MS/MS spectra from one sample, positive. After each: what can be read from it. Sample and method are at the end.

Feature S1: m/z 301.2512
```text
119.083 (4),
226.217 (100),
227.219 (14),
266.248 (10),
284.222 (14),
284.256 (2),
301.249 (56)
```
Likely formula C16H32N2O3 ([M+H]+, ion C16H33N2O3+). Class: Carboxylic acids and derivatives. (p = 0.99). tR 4.6 min.
Possible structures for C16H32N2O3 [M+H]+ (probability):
  2-[2-(dodecanoylamino)ethylamino]acetic acid, CCCCCCCCCCCC(=O)NCCNCC(=O)O 0.15
  other 0.85
Peak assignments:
  m/z 301.249 C16H33N2O3+ (precursor)
  m/z 284.222 C16H30NO3+ (loss of NH3)
  m/z 226.217 C14H28NO+ (loss of C2H5NO2)
  m/z 119.083 C4H11N2O2+

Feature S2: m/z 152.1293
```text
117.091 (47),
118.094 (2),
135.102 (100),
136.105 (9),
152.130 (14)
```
Likely formula C6H14O3 ([M+NH4]+, ion C6H18NO3+). (p = 0.98). tR 0.9 min.
Possible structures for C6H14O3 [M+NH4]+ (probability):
  1,1'-oxydi-2-propanol, CC(O)COCC(C)O 0.14
  2-(2-Ethoxyethoxy)ethanol, CCOCCOCCO 0.11
  other 0.75
Peak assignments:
  m/z 152.130 C6H18NO3+ (precursor)
  m/z 135.102 C6H15O3+ (loss of NH3)
  m/z 117.091 C6H13O2+ (loss of H2O + NH3)

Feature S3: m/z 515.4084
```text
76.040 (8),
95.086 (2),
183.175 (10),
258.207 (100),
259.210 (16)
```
Ion formula C28H55N2O6+; adduct and structure open. Class: Carboxylic acids and derivatives. (p = 0.99). tR 5.4 min.
Peak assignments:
  m/z 258.207 C14H28NO3+
  m/z 183.175 C12H23O+
  m/z 76.040 C2H6NO2+

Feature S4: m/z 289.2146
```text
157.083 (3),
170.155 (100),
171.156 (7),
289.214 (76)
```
Likely formula C14H28N2O4 ([M+H]+, ion C14H29N2O4+). Class: Carboxylic acids and derivatives. (p = 0.97). tR 3.2 min.
Possible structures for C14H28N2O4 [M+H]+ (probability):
  2-[2-hydroxyethyl-[2-(octanoylamino)ethyl]amino]acetic acid, CCCCCCCC(=O)NCCN(CCO)CC(=O)O 0.46
  other 0.54
Peak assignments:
  m/z 289.214 C14H29N2O4+ (precursor)
  m/z 170.155 C10H20NO+

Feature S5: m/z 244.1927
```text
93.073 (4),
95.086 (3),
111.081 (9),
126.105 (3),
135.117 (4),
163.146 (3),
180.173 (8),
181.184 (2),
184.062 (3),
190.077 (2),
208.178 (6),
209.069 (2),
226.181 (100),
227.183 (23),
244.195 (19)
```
Likely formula C13H25NO3 ([M+H]+, ion C13H26NO3+). (p = 0.97). tR 4.1 min.
Peak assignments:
  m/z 226.181 C13H24NO2+ (loss of H2O)
  m/z 180.173 C12H22N+ (loss of CH2O2 + H2O)
  m/z 135.117 C10H15+
  m/z 111.081 C7H11O+

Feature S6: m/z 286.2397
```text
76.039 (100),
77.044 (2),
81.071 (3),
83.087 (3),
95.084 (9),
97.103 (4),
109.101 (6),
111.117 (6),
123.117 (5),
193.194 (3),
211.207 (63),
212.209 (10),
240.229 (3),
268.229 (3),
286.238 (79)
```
Ion formula C16H32NO3+; adduct and structure open. (p = 1.00). tR 6.1 min.
Peak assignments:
  m/z 286.238 C16H32NO3+ (precursor)
  m/z 211.207 C14H27O+ (loss of C2H5NO2)
  m/z 123.117 C9H15+
  m/z 111.117 C8H15+
  m/z 109.101 C8H13+
  m/z 97.103 C7H13+
  m/z 95.084 C7H11+
  m/z 76.039 C2H6NO2+

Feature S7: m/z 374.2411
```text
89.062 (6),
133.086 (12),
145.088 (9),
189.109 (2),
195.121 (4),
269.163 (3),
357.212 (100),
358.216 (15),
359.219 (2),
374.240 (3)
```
Likely formula C15H32O9 ([M+NH4]+, ion C15H36NO9+). Class: Glycerolipids. (p = 0.97). tR 2.2 min.
Possible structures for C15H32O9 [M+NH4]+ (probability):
  OCCOCCOCCOCCOCC(O)COCCOCCO (in silico) 0.06
  1,3-bis[2-[2-(2-hydroxyethoxy)ethoxy]ethoxy]propan-2-ol, OCCOCCOCCOCC(O)COCCOCCOCCO 0.05
  OCCOCCOCCOCCOCCOCC(O)COCCO (in silico) 0.03
  other 0.86
Peak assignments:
  m/z 374.240 C15H36NO9+ (precursor)
  m/z 357.212 C15H33O9+ (loss of NH3)
  m/z 195.121 C8H19O5+
  m/z 145.088 C7H13O3+
  m/z 133.086 C6H13O3+

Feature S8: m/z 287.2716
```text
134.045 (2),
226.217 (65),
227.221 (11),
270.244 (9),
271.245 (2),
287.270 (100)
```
Likely formula C16H34N2O2 ([M+H]+, ion C16H35N2O2+). (p = 0.99). tR 4.5 min.
Possible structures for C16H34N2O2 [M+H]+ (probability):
  N-[2-(2-hydroxyethylamino)ethyl]dodecanamide, CCCCCCCCCCCC(=O)NCCNCCO 0.47
  N-(2-aminoethyl)-N-(2-hydroxyethyl)dodecanamide, CCCCCCCCCCCC(=O)N(CCN)CCO 0.05
  other 0.48
Peak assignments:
  m/z 287.270 C16H35N2O2+ (precursor)
  m/z 270.244 C16H32NO2+ (loss of NH3)
  m/z 226.217 C14H28NO+ (loss of C2H7NO)

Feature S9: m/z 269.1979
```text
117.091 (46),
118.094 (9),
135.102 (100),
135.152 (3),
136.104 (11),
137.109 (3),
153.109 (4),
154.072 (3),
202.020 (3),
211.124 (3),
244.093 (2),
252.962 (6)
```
Ion formula C12H29O6+; adduct and structure open. (p = 0.99). tR 0.8 min.
Peak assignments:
  m/z 135.102 C6H15O3+
  m/z 117.091 C6H13O2+

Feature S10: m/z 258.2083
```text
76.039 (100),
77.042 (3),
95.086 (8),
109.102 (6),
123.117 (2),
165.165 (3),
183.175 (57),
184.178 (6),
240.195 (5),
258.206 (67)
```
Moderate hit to N-Lauroylglycine, C(CCCC)CCCCCCC(=O)NCC(=O)O; C14H27NO3 as [M+H]+. The formula is firmer than the structure. Branching and double-bond position are not determined by this spectrum. Belongs to Carboxylic acids and derivatives. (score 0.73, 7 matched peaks). tR 5.4 min.
Peak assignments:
  m/z 258.206 C14H28NO3+ (precursor)
  m/z 183.175 C12H23O+ (loss of C2H5NO2)
  m/z 123.117 C9H15+
  m/z 109.102 C8H13+
  m/z 95.086 C7H11+
  m/z 76.039 C2H6NO2+

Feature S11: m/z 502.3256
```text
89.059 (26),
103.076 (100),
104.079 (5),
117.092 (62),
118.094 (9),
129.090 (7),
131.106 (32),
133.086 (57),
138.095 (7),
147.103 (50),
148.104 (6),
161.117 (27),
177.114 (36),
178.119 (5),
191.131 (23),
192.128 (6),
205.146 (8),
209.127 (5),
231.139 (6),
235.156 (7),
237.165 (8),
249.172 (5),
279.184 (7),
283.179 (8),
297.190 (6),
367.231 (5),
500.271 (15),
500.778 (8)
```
Ion formula C22H48NO11+; adduct and structure open. (p = 0.98). tR 5.1 min.
Peak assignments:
  m/z 367.231 C17H35O8+
  m/z 297.190 C13H29O7+
  m/z 279.184 C13H27O6+
  m/z 249.172 C12H25O5+
  m/z 237.165 C18H21+
  m/z 235.156 C11H23O5+
  m/z 231.139 C15H19O2+
  m/z 177.114 C8H17O4+
  m/z 161.117 C8H17O3+
  m/z 147.103 C7H15O3+
  m/z 133.086 C6H13O3+
  m/z 131.106 C7H15O2+
  m/z 129.090 C7H13O2+
  m/z 117.092 C6H13O2+
  m/z 103.076 C5H11O2+
  m/z 89.059 C4H9O2+

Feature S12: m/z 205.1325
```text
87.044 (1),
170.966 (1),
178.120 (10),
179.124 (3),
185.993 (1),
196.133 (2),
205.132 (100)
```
Ion formula C10H18N2NaO+; adduct and structure open. (p = 0.94). tR 3.2 min.
Peak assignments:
  m/z 205.132 C10H18N2NaO+ (precursor)
  m/z 178.120 C9H17NNaO+ (loss of HCN)

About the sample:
Organism or sample type: Homo sapiens
MS platform: maXis
Preparation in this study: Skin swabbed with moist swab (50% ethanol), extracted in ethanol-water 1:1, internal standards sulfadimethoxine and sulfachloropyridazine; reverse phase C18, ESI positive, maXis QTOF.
Sample: material: facial skin swab; clinical group: healthy; method: C18 reverse phase, ESI positive, maXis; extract: ethanol-water 1:1
Data set: Shiseido skin samples
Tags: skin, beauty products
